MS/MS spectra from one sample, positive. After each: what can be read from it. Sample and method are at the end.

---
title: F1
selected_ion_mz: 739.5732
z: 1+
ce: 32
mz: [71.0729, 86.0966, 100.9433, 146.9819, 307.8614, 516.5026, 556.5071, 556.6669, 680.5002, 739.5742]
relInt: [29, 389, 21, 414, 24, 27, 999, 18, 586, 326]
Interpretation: Ion C40H81N2NaO6P+, likely [M+Na]+ of C40H81N2O6P; structure open. Class: Sphingolipids. (p = 0.98). Eluted at 18.1 min.
Fragment ions: 86.0966 C5H12N+ | 146.9819 C2H5NaO4P+ | 556.5071 C35H67NNaO2+ (C5H14NO4P lost) | 680.5002 C37H72NNaO6P+ (C3H9N lost) | 739.5742 precursor

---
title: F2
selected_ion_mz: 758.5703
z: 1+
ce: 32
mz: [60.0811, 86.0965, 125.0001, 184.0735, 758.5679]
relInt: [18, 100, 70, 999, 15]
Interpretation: [M+H]+ of PC 34:2, C42H80NO8P. (p = 0.98). Eluted at 18.2 min.
Fragment ions: 86.0965 C5H12N+ | 125.0001 C2H6O4P+ | 184.0735 C5H15NO4P+ | 758.5679 precursor

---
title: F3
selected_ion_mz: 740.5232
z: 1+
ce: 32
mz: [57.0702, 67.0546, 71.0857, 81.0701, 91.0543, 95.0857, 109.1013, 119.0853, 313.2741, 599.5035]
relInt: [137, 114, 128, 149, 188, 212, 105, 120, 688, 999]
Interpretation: The ion is C41H75NO8P+. Class: Glycerophospholipids. (p = 1.00). Eluted at 18.2 min.
Fragment ions: 57.0702 C4H9+ | 67.0546 C5H7+ | 71.0857 C5H11+ | 81.0701 C6H9+ | 91.0543 C7H7+ | 95.0857 C7H11+ | 109.1013 C8H13+ | 119.0853 C9H11+ | 313.2741 C19H37O3+ | 599.5035 C39H67O4+ (C2H8NO4P lost)

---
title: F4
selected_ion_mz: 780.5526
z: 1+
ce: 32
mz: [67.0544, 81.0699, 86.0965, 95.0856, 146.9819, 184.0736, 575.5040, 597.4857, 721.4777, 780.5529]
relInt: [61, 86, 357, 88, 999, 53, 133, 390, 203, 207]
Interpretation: The ion is C42H80NNaO8P+. Class: Glycerophospholipids. (p = 0.96). Eluted at 18.2 min.
Fragment ions: 67.0544 C5H7+ | 81.0699 C6H9+ | 86.0965 C5H12N+ | 95.0856 C7H11+ | 146.9819 C2H5NaO4P+ | 575.5040 C37H67O4+ | 721.4777 C39H71NaO8P+ (C3H9N lost) | 780.5529 precursor

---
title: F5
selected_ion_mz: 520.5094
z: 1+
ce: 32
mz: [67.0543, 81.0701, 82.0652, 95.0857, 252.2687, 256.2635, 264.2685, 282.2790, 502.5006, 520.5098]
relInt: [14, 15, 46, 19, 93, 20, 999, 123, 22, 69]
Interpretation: Cer 18:1;O2/16:0, C34H67NO3, [M+H-H2O]+; ceramide by its class-specific fragments. Eluted at 18.2 min.
Fragment ions: 82.0652 C5H8N+ | 252.2687 C17H34N+ | 264.2685 C18H34N+ | 282.2790 C18H36NO+ | 520.5098 precursor

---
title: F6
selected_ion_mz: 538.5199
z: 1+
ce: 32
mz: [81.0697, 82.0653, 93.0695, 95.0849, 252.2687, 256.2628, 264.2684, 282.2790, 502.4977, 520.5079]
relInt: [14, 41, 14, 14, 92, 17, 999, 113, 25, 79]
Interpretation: Cer 18:1;O2/16:0, C34H67NO3, [M+H]+; ceramide by its class-specific fragments. Double-bond positions are not determined. Eluted at 18.2 min.
Fragment ions: 82.0653 C5H8N+ | 252.2687 C17H34N+ | 264.2684 C18H34N+ | 282.2790 C18H36NO+ | 520.5079 C34H66NO2+ (H2O lost)

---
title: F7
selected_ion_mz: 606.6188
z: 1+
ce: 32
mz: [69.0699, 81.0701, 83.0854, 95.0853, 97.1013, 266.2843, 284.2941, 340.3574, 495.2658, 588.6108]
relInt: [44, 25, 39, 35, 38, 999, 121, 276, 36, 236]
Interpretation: The ion is C40H80NO2+. Class: Sphingolipids. (p = 1.00). Eluted at 18.2 min.
Fragment ions: 69.0699 C5H9+ | 266.2843 C18H36N+ | 284.2941 C18H38NO+ | 340.3574 C22H46NO+

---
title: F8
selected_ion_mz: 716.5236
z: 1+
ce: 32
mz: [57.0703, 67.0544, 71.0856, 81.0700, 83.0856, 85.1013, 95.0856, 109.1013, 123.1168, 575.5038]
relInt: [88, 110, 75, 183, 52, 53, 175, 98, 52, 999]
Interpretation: Lipid: PE 34:2 (C39H74NO8P, [M+H]+). Eluted at 18.2 min.
Fragment ions: 57.0703 C4H9+ | 67.0544 C5H7+ | 71.0856 C5H11+ | 81.0700 C6H9+ | 83.0856 C6H11+ | 85.1013 C6H13+ | 95.0856 C7H11+ | 109.1013 C8H13+ | 123.1168 C9H15+ | 575.5038 C37H67O4+ (C2H8NO4P lost)

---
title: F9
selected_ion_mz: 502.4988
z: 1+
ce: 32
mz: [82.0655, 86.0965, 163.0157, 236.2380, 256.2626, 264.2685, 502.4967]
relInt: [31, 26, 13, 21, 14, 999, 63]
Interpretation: Tentative composition C34H64NO+. This ion alone may not settle the call. (p = 0.80). Eluted at 18.2 min.
Fragment ions: 264.2685 C18H34N+ | 502.4967 precursor

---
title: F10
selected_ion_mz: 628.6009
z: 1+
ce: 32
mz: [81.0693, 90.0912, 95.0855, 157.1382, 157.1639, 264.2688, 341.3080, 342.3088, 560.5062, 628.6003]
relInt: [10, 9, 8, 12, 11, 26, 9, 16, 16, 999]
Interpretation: ceramide; Cer 18:1;O2/24:2; C42H79NO3; [M+H-H2O]+. Double-bond positions are not determined. Eluted at 18.2 min.
Fragment ions: 81.0693 C6H9+ | 90.0912 C4H12NO+ | 95.0855 C7H11+ | 264.2688 C18H34N+ | 341.3080 C24H39N+• | 628.6003 precursor

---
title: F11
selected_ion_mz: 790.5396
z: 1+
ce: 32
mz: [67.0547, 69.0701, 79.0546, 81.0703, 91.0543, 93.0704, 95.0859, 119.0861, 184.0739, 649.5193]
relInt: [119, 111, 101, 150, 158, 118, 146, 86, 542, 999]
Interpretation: The ion is C45H77NO8P+. Class: Glycerophospholipids. (p = 1.00). Eluted at 18.2 min.
Fragment ions: 67.0547 C5H7+ | 69.0701 C5H9+ | 79.0546 C6H7+ | 81.0703 C6H9+ | 91.0543 C7H7+ | 93.0704 C7H9+ | 95.0859 C7H11+ | 119.0861 C9H11+ | 184.0739 C5H15NO4P+ | 649.5193 C43H69O4+ (C2H8NO4P lost)

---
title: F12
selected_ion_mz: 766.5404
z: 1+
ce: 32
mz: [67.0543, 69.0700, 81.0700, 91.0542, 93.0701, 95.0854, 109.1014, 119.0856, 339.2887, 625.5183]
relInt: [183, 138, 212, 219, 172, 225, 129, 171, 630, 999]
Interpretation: PE 38:5, C43H76NO8P, [M+H]+; phosphatidylethanolamine by its class-specific fragments. Sum composition; the individual chains are not resolved. Eluted at 18.3 min.
Fragment ions: 67.0543 C5H7+ | 69.0700 C5H9+ | 81.0700 C6H9+ | 91.0542 C7H7+ | 93.0701 C7H9+ | 95.0854 C7H11+ | 109.1014 C8H13+ | 119.0856 C9H11+ | 339.2887 C21H39O3+

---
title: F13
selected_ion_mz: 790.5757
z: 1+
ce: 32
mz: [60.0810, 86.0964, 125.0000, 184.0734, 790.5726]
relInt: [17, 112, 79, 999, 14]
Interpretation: [M+H]+ of PC O-38:7, C46H80NO7P. (p = 0.93). Eluted at 18.3 min.
Fragment ions: 86.0964 C5H12N+ | 125.0000 C2H6O4P+ | 184.0734 C5H15NO4P+ | 790.5726 precursor

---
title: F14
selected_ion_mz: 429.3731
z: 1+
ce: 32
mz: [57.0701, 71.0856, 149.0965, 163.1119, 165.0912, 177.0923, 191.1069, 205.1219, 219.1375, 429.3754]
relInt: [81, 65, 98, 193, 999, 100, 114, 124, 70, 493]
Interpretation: The ion is C29H49O2+. Class: Prenol lipids. (p = 0.99). Eluted at 18.3 min.
Structure candidates, most likely first: Cc1c(C)c2c(c(C)c1O)C=CC(C)(CCCC(C)CCCC(C)CCCC(C)C)O2 as [M+H]+ (0.12) | Tocopherylquinone, CC1=C(C)C(=O)C(CCC(C)(O)CCCC(C)CCCC(C)CCCC(C)C)=C(C)C1=O as [M+H-H2O]+ (0.09) | Cc1c(C)c2c(c(C)c1O)CCC(C)(CCCC(C)CCCC(C)CCCC(C)(C)O)O2 as [M+H-H2O]+ (0.04) | 13-hydroxy-alpha-tocopherol, Cc1c(C)c2c(c(C)c1O)CCC(C)(CCCC(C)CCCC(C)CCCC(C)CO)O2 as [M+H-H2O]+ (0.03) | none of these (0.72)
Fragment ions: 57.0701 C4H9+ | 71.0856 C5H11+ | 149.0965 C10H13O+ | 163.1119 C11H15O+ | 165.0912 C10H13O2+ | 191.1069 C12H15O2+ | 205.1219 C13H17O2+ | 219.1375 C14H19O2+ | 429.3754 precursor

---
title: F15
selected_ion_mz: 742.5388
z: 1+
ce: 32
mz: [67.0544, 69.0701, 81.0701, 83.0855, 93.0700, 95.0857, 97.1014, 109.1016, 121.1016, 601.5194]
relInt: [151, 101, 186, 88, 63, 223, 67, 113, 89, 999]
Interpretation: Level 3: PE 36:3 | C41H76NO8P | [M+H]+. Eluted at 18.3 min.
Fragment ions: 67.0544 C5H7+ | 69.0701 C5H9+ | 81.0701 C6H9+ | 83.0855 C6H11+ | 93.0700 C7H9+ | 95.0857 C7H11+ | 97.1014 C7H13+ | 109.1016 C8H13+ | 121.1016 C9H13+ | 601.5194 C39H69O4+ (C2H8NO4P lost)

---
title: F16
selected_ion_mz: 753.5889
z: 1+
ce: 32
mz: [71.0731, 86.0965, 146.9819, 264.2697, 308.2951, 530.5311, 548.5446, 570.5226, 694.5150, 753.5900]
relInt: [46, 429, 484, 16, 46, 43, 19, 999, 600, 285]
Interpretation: [M+Na]+ of SM 36:1;O2, C41H83N2O6P. (p = 0.98). Eluted at 18.4 min.
Fragment ions: 86.0965 C5H12N+ | 146.9819 C2H5NaO4P+ | 308.2951 C20H38NO+ | 530.5311 C36H68NO+ | 570.5226 C36H69NNaO2+ (C5H14NO4P lost) | 694.5150 C38H74NNaO6P+ (C3H9N lost) | 753.5900 precursor

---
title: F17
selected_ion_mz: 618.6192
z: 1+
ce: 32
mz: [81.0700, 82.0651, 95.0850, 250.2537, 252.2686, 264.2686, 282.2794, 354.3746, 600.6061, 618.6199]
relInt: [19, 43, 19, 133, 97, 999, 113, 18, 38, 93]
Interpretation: ceramide; Cer 18:1;O2/23:0; C41H81NO3; [M+H-H2O]+. Eluted at 18.4 min.
Fragment ions: 82.0651 C5H8N+ | 250.2537 C17H32N+ | 252.2686 C17H34N+ | 264.2686 C18H34N+ | 282.2794 C18H36NO+ | 618.6199 precursor

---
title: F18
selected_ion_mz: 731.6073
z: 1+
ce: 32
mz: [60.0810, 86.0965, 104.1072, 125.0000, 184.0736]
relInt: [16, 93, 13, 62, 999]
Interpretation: [M+H]+ of SM 36:1;O2, C41H83N2O6P (rule-based lipid annotation). Eluted at 18.4 min.
Fragment ions: 86.0965 C5H12N+ | 125.0000 C2H6O4P+ | 184.0736 C5H15NO4P+

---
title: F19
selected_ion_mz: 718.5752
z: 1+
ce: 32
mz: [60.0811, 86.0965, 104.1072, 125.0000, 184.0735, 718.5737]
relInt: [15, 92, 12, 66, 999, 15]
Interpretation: Lipid: PC O-32:1 (C40H80NO7P, [M+H]+). Eluted at 18.5 min.
Fragment ions: 86.0965 C5H12N+ | 125.0000 C2H6O4P+ | 184.0735 C5H15NO4P+ | 718.5737 precursor

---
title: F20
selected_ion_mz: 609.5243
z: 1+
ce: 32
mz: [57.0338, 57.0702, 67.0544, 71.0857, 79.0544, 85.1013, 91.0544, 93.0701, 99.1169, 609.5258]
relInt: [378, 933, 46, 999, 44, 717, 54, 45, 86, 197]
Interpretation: Level 4: C41H69O3+. Eluted at 18.5 min.
Fragment ions: 57.0338 C3H5O+ | 57.0702 C4H9+ | 67.0544 C5H7+ | 71.0857 C5H11+ | 79.0544 C6H7+ | 85.1013 C6H13+ | 91.0544 C7H7+ | 93.0701 C7H9+ | 99.1169 C7H15+ | 609.5258 precursor

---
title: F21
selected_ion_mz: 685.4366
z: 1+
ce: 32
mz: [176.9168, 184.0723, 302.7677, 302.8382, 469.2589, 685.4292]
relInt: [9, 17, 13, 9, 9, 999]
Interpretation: Not annotated. Eluted at 18.5 min.

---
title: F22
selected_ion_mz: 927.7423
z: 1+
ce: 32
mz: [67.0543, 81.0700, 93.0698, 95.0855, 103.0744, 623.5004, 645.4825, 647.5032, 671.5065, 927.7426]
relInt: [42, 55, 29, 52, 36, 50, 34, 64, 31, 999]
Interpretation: Ion C59H100NaO6+, likely [M+Na]+ of C59H100O6; structure open. Class: Glycerolipids. (p = 0.91). Eluted at 18.5 min.
Fragment ions: 67.0543 C5H7+ | 81.0700 C6H9+ | 93.0698 C7H9+ | 95.0855 C7H11+ | 623.5004 C39H68NaO4+ | 927.7426 precursor

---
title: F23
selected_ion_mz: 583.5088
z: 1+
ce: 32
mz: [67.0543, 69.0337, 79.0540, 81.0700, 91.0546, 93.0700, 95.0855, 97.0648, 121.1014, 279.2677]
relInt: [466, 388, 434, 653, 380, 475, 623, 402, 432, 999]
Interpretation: Tentative composition C39H67O3+. This ion alone may not settle the call. (p = 0.63). Eluted at 18.5 min.
Fragment ions: 67.0543 C5H7+ | 69.0337 C4H5O+ | 79.0540 C6H7+ | 81.0700 C6H9+ | 91.0546 C7H7+ | 93.0700 C7H9+ | 95.0855 C7H11+ | 97.0648 C6H9O+ | 121.1014 C9H13+ | 279.2677 C19H35O+

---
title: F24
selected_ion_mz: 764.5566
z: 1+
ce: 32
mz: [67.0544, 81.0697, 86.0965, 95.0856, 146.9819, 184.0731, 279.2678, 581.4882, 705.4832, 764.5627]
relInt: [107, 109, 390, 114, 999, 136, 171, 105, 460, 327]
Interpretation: The ion is C42H80NNaO7P+. Class: Glycerophospholipids. (p = 0.93). Eluted at 18.5 min.
Fragment ions: 67.0544 C5H7+ | 81.0697 C6H9+ | 86.0965 C5H12N+ | 95.0856 C7H11+ | 146.9819 C2H5NaO4P+ | 279.2678 C19H35O+ | 705.4832 C39H71NaO7P+ (C3H9N lost) | 764.5627 precursor

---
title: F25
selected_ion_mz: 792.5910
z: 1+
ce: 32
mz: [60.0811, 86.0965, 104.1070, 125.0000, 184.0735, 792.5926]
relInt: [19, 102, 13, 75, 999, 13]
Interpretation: ether phosphatidylcholine; PC O-38:6; C46H82NO7P; [M+H]+. Only the total of carbons and double bonds is known. Eluted at 18.5 min.
Fragment ions: 86.0965 C5H12N+ | 125.0000 C2H6O4P+ | 184.0735 C5H15NO4P+ | 792.5926 precursor

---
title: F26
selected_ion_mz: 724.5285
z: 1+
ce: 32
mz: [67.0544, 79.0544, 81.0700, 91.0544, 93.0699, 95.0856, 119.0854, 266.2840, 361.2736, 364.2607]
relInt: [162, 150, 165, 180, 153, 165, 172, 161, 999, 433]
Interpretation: The ion is C41H75NO7P+. Class: Glycerophospholipids. (p = 1.00). Eluted at 18.5 min.
Fragment ions: 67.0544 C5H7+ | 79.0544 C6H7+ | 81.0700 C6H9+ | 91.0544 C7H7+ | 93.0699 C7H9+ | 95.0856 C7H11+ | 119.0854 C9H11+ | 266.2840 C18H36N+ | 361.2736 C23H37O3+ | 364.2607 C18H39NO4P+

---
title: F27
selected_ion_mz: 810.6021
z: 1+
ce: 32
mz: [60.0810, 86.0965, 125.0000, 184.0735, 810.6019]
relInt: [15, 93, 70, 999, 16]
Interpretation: Ion C46H85NO8P+, likely [M+H]+ of C46H84NO8P; structure open. Class: Glycerophospholipids. (p = 0.93). Eluted at 18.5 min.
Fragment ions: 86.0965 C5H12N+ | 125.0000 C2H6O4P+ | 184.0735 C5H15NO4P+ | 810.6019 precursor

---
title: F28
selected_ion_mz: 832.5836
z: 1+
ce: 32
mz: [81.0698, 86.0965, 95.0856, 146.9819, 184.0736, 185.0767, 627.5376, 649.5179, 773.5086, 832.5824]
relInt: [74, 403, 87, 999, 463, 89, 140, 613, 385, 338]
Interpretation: Ion C46H84NNaO8P+, likely [M+Na]+ of C46H84NO8P; structure open. Class: Glycerophospholipids. (p = 0.94). Eluted at 18.5 min.
Fragment ions: 81.0698 C6H9+ | 86.0965 C5H12N+ | 95.0856 C7H11+ | 146.9819 C2H5NaO4P+ | 773.5086 C43H75NaO8P+ (C3H9N lost) | 832.5824 precursor

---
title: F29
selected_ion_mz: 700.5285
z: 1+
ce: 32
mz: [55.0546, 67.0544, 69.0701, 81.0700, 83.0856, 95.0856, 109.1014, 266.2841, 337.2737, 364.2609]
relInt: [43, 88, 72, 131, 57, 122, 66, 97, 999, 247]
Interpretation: [M+H]+ of C39H74NO7P. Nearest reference: PE O-34:3; the fit is partial. Belongs to ether phosphatidylethanolamine. Eluted at 18.5 min.
Fragment ions: 95.0856 C7H11+ | 109.1014 C8H13+ | 266.2841 C18H36N+ | 337.2737 C21H37O3+ | 364.2609 C18H39NO4P+

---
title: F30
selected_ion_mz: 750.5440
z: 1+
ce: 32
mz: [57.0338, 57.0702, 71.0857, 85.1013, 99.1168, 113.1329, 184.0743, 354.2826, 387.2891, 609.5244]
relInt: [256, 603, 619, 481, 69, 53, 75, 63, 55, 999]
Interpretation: The ion is C43H77NO7P+. Class: Glycerophospholipids. (p = 0.96). Eluted at 18.5 min.
Fragment ions: 57.0338 C3H5O+ | 57.0702 C4H9+ | 71.0857 C5H11+ | 85.1013 C6H13+ | 99.1168 C7H15+ | 113.1329 C8H17+ | 184.0743 C5H15NO4P+ | 387.2891 C25H39O3+ | 609.5244 C41H69O3+ (C2H8NO4P lost)

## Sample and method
Source: Homo sapiens
Mass spectrometer: Thermo Q Exactive HF-X Orbitrap
Sample metadata: material: seminal plasma; clinical group: low semen quality; birth outcome: Live birth; seminal quality: LSQ; chromatography: Reversed phase; Acquity UPLC HSS T3 C18 (100 x 2.1mm, 1.8um)
Dataset: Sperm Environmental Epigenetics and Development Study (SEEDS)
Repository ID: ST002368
